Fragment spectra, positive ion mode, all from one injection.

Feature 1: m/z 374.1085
85.0285 (25, C4H5O2+), 95.0491 (58, C6H7O+), 110.0601 (100, C6H8NO+), 122.0601 (47, C7H8NO+), 123.0440 (56), 138.0550 (62, C7H8NO2+), 151.0265 (22), 166.0500 (999, C8H8NO3+), 194.0449 (998, C9H8NO4+), 212.0554 (82, C9H10NO5+)
Interpretation: C15H19NO10, [M+H]+: DIMBOA + O-Hex or an isomer (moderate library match). c12cc(OC)ccc1N(O)C(=O)C(OC1OC(CO)C(O)C(O)C1O)O2. Class: Organic oxygen compounds / Organooxygen compounds. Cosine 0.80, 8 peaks. Retention 2.1 min.

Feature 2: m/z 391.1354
85.0284 (26), 95.0491 (32), 110.0601 (65, C6H8NO+), 122.0601 (27), 123.0440 (45, C7H7O2+), 138.0549 (52, C7H8NO2+), 149.0235 (71, C8H5O3+), 166.0500 (940, C8H8NO3+), 194.0449 (999, C9H8NO4+), 212.0555 (236, C9H10NO5+)
Interpretation: DIMBOA + O-Hex, COc1ccc2c(c1)OC(OC1OC(CO)C(O)C(O)C1O)C(=O)N2O or a close isomer (C15H19NO10, [M+NH4]+). Likely class: Organooxygen compounds. Retention 2.1 min.
Ranked candidates for C15H19NO10 [M+NH4]+: 0.90 DIMBOA + O-Hex, COc1ccc2c(c1)OC(OC1OC(CO)C(O)C(O)C1O)C(=O)N2O | 0.10 not listed

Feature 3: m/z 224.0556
80.0496 (29, C5H6N+), 82.0414 (15), 92.0496 (30, C6H6N+), 95.0128 (16), 95.0492 (21), 107.0366 (24), 108.0444 (26), 109.0283 (21), 109.0522 (39), 110.0363 (101, C6H6O2+•), 110.0600 (15), 122.0599 (16), 123.0440 (101, C7H7O2+), 125.0472 (56), 125.0597 (109, C7H9O2+ (loss of C3HNO3)), 136.0394 (87, C7H6NO2+ (loss of C3H4O3)), 137.0472 (391, C7H7NO2+•), 140.0706 (27), 148.0394 (35, C8H6NO2+ (loss of C2H4O3)), 150.0180 (26), 152.0708 (25), 153.0421 (84, C7H7NO3+•), 153.0547 (74, C8H9O3+ (loss of C2HNO2)), 155.9749 (25), 164.0343 (109, C8H6NO3+ (loss of C2H4O2)), 165.0424 (40), 166.0136 (189, C7H4NO4+ (loss of C3H6O)), 179.0578 (448, C9H9NO3+•), 180.0292 (111, C8H6NO4+ (loss of C2H4O)), 181.0371 (152, C8H7NO4+•), 192.0292 (17), 195.0529 (16), 196.0605 (675, C9H10NO4+ (loss of CO)), 200.9723 (17), 207.0522 (26), 224.0556 (999, precursor)
Interpretation: Ion formula C10H10NO5+; adduct and structure open. Retention 2.1 min.

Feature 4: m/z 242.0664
92.0495 (20), 109.0517 (43), 110.0364 (77), 123.0442 (113, C7H7O2+), 123.1167 (47), 125.0468 (22), 125.0598 (100, C7H9O2+), 136.0392 (89, C7H6NO2+), 137.0473 (387, C7H7NO2+•), 152.0706 (24), 153.0421 (52), 153.0546 (183, C8H9O3+ (loss of C2H3NO3)), 164.0342 (61, C8H6NO3+ (loss of C2H6O3)), 165.0421 (53), 166.0135 (133, C7H4NO4+ (loss of C3H8O2)), 168.0656 (53, C8H10NO3+ (loss of C2H2O3)), 179.0576 (177, C9H9NO3+•), 180.0294 (75, C8H6NO4+ (loss of C2H6O2)), 181.0371 (483, C8H7NO4+•), 182.1174 (45), 196.0605 (913, C9H10NO4+ (loss of CH2O2)), 200.1282 (170), 202.1078 (20), 224.0556 (999, C10H10NO5+ (loss of H2O)), 225.0623 (21)
Interpretation: C10H12NO6+; most likely C10H11NO6 as [M+H]+. No structure assigned. Retention 2.1 min.
Ranked candidates for C10H11NO6 [M+H]+: 0.15 2,4-Dihydroxy-7,8-dimethoxy-2H-1,4-benzoxazin-3(4H)-one, COc1ccc2c(c1OC)OC(O)C(=O)N2O | 0.08 2,4-Dihydroxy-6,7-dimethoxy-2H-1,4-benzoxazin-3(4H)-one, COc1cc2c(cc1OC)N(O)C(=O)C(O)O2 | 0.04 COc1cc(CC(=O)O)c([N+](=O)[O-])cc1OC | 0.73 not listed

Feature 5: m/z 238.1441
89.0596 (30), 120.9338 (26), 150.0913 (301, C9H12NO+ (loss of C4H8O2)), 194.0998 (27), 206.1180 (659, C12H16NO2+ (loss of CH4O)), 238.1438 (999, precursor)
Interpretation: Ion formula C13H20NO3+; adduct and structure open. Retention 2.1 min.

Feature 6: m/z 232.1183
86.0601 (49, C4H8NO+), 87.0442 (999, C4H7O2+), 101.0599 (81, C5H9O2+), 158.0813 (118, C7H12NO3+ (loss of C3H6O2)), 172.0970 (623, C8H14NO3+ (loss of C2H4O2)), 174.1286 (32)
Interpretation: C10H18NO5+; most likely C10H17NO5 as [M+H]+. No structure assigned. Likely class: Carboxylic acids and derivatives. Retention 2.2 min.
Ranked candidates for C10H17NO5 [M+H]+: 0.32 2-[acetyl(2-acetyloxyethyl)amino]ethyl acetate, CC(=O)OCCN(CCOC(C)=O)C(C)=O | 0.68 not listed

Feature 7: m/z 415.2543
87.0439 (129, C4H7O2+), 89.0597 (999, C4H9O2+ (*CCOCCO)), 114.0781 (23), 133.0860 (685, C6H13O3+ (*CCOCCOCCO)), 150.0416 (28), 177.1127 (158, C8H17O4+ (*CCOCCOCCOCCO)), 297.8211 (32)
Interpretation: C18H38O10, seen as [M+H]+; assigned to Nonaethylene glycol, OCCOCCOCCOCCOCCOCCOCCOCCOCCO. Likely class: Organooxygen compounds. Retention 2.2 min.
Ranked candidates for C18H38O10 [M+H]+: 0.92 Nonaethylene glycol, OCCOCCOCCOCCOCCOCCOCCOCCOCCO | 0.08 not listed

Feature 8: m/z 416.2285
81.0701 (83, C6H9+), 84.0807 (67, C5H10N+), 99.0442 (28), 102.0912 (60, C5H12NO+), 115.0391 (81, C5H7O3+), 123.1168 (290, C9H15+), 145.0499 (240, C6H9O4+), 159.0655 (85, C7H11O4+), 162.0761 (31), 202.1075 (999, C9H16NO4+), 216.1233 (359, C10H18NO4+), 228.1232 (27), 416.2285 (679, precursor)
Interpretation: C20H34NO8+; most likely C20H33NO8 as [M+H]+. No structure assigned. Retention 2.3 min.

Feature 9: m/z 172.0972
87.0442 (999, C4H7O2+ (loss of C4H7NO)), 89.9400 (50), 101.0597 (47, C5H9O2+ (loss of C3H5NO)), 107.9504 (61), 109.1011 (56), 125.9612 (40), 130.9667 (100), 148.9773 (240), 172.0973 (243, precursor)
Interpretation: Ion formula C8H14NO3+; adduct and structure open. May be an in-source fragment. Retention 2.3 min.

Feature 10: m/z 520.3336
87.0442 (85, C4H7O2+), 89.0598 (999, C4H9O2+ (*CCOCCO)), 118.0865 (37), 131.0704 (34, C6H11O3+), 133.0860 (722, C6H13O3+ (*CCOCCOCCO)), 175.0968 (23, C8H15O4+), 177.1124 (182, C8H17O4+ (*CCOCCOCCOCCO)), 221.1384 (31, C10H21O5+ (*CCOCCOCCOCCOCCO)), 283.1750 (22), 503.3063 (111, C22H47O12+ (loss of NH3))
Interpretation: Neutral formula C22H46O12 ([M+NH4]+); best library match undecaethylene glycol, SMILES OCCOCCOCCOCCOCCOCCOCCOCCOCCOCCOCCO. Compound class: Organooxygen compounds. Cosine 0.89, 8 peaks. Retention 2.4 min.

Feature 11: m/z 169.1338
85.0649 (56, C5H9O+ (loss of C4H8N2)), 86.0601 (159, C4H8NO+ (loss of C5H9N)), 100.0757 (68, C5H10NO+ (loss of C4H7N)), 142.1228 (999, C8H16NO+ (loss of HCN)), 169.1337 (125, precursor)
Interpretation: C9H17N2O+; most likely C9H16N2O as [M+H]+. No structure assigned. Retention 2.4 min.
Ranked candidates for C9H16N2O [M+H]+: 0.30 4-butylmorpholine-3-carbonitrile, CCCCN1CCOCC1C#N | 0.70 not listed

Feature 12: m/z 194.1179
95.0495 (17), 107.0491 (42, C7H7O+ (loss of C4H9NO)), 110.0602 (28, C6H8NO+ (loss of C5H8O)), 135.0441 (493, C8H7O2+ (loss of C3H9N)), 166.0501 (128), 194.1177 (999, precursor)
Interpretation: Ion formula C11H16NO2+; adduct and structure open. Retention 2.4 min.

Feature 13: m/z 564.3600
87.0442 (108, C4H7O2+), 89.0598 (999, C4H9O2+ (*CCOCCO)), 131.0703 (33, C6H11O3+), 133.0860 (675, C6H13O3+ (*CCOCCOCCO)), 175.0974 (26, C8H15O4+), 177.1124 (220, C8H17O4+ (*CCOCCOCCOCCO)), 221.1387 (28, C10H21O5+ (*CCOCCOCCOCCOCCO)), 283.1744 (24), 447.3477 (23), 547.3323 (82, C24H51O13+ (loss of NH3))
Interpretation: [M+NH4]+ of dodecaethylene glycol (C24H50O13); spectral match. OCCOCCOCCOCCOCCOCCOCCOCCOCCOCCOCCOCCO A positional isomer or stereoisomer could give the same spectrum. Belongs to Organooxygen compounds. Retention 2.5 min.

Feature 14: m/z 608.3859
87.0441 (143, C4H7O2+), 89.0598 (999, C4H9O2+ (*CCOCCO)), 131.0707 (23), 133.0860 (617, C6H13O3+ (*CCOCCOCCO)), 177.1126 (148, C8H17O4+ (*CCOCCOCCOCCO))
Interpretation: C26H54O14, seen as [M+NH4]+; assigned to HO-PEG13-OH, OCCOCCOCCOCCOCCOCCOCCOCCOCCOCCOCCOCCOCCO. Likely class: Organooxygen compounds. Retention 2.5 min.
Ranked candidates for C26H54O14 [M+NH4]+: 0.97 HO-PEG13-OH, OCCOCCOCCOCCOCCOCCOCCOCCOCCOCCOCCOCCOCCO | 0.03 not listed

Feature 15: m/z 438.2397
81.9210 (25), 147.0440 (721, C9H7O2+), 203.1184 (44, C12H15N2O+), 204.1022 (999, C12H14NO2+), 218.1169 (44), 221.1284 (117, C12H17N2O2+), 274.1919 (68, C16H24N3O+), 275.1749 (259, C16H23N2O2+), 289.7766 (27), 292.2015 (626, C16H26N3O2+), 344.8056 (28), 438.2399 (560, precursor)
Interpretation: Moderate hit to Dicoumaroyl Spermidine, O=C(C=Cc1ccc(O)cc1)NCCCCNCCCNC(=O)C=Cc1ccc(O)cc1; C25H31N3O4 as [M+H]+. The formula is firmer than the structure. Compound class: Benzenoids / Benzene and substituted derivatives. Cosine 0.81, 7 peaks. Retention 2.6 min.

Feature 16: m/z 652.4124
87.0442 (147, C4H7O2+), 89.0598 (999, C4H9O2+), 131.0703 (50, C6H11O3+), 133.0860 (674, C6H13O3+), 175.0963 (31, C8H15O4+), 177.1123 (190, C8H17O4+), 221.1388 (27, C10H21O5+), 635.3862 (43, C28H59O15+ (loss of NH3))
Interpretation: Level 3: C28H58O15 | [M+NH4]+ | HO-PEG14-OH or isomer | OCCOCCOCCOCCOCCOCCOCCOCCOCCOCCOCCOCCOCCOCCO. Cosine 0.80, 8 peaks. Retention 2.6 min.

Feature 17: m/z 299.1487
81.0337 (33), 83.0493 (271, C5H7O+), 85.0285 (191, C4H5O2+), 87.0442 (67, C4H7O2+), 91.0543 (31), 99.0442 (60, C5H7O2+), 103.0390 (70, C4H7O3+), 107.0856 (509, C8H11+), 111.0441 (249, C6H7O2+), 119.0859 (50, C9H11+), 129.0547 (416, C6H9O3+), 135.0805 (999, C9H11O+), 147.0653 (206, C6H11O4+), 165.0760 (120, C6H13O5+)
Interpretation: C15H23O6+; most likely C15H22O6 as [M+H]+. No structure assigned. Retention 2.7 min.
Ranked candidates for C15H22O6 [M+H]+: 0.17 Cc1ccc(C2OCC(O)C(C(O)C(O)CO)O2)cc1C | 0.08 Cc1ccc(C2OC(CO)C(O)C(C(O)CO)O2)cc1C | 0.06 Cc1ccc(C2OCC(O)C(C(O)C(O)CO)O2)c(C)c1 | 0.69 not listed

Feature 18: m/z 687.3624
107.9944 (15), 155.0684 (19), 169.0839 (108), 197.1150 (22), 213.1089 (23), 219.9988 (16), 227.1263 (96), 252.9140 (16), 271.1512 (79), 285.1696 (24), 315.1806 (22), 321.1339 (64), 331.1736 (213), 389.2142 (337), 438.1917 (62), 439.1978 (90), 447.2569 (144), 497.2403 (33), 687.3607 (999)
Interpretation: No annotation. Retention 2.8 min.

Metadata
Instrument: Q-Exactive
Sample metadata: run type: blank
Study: Corn Time Laps II
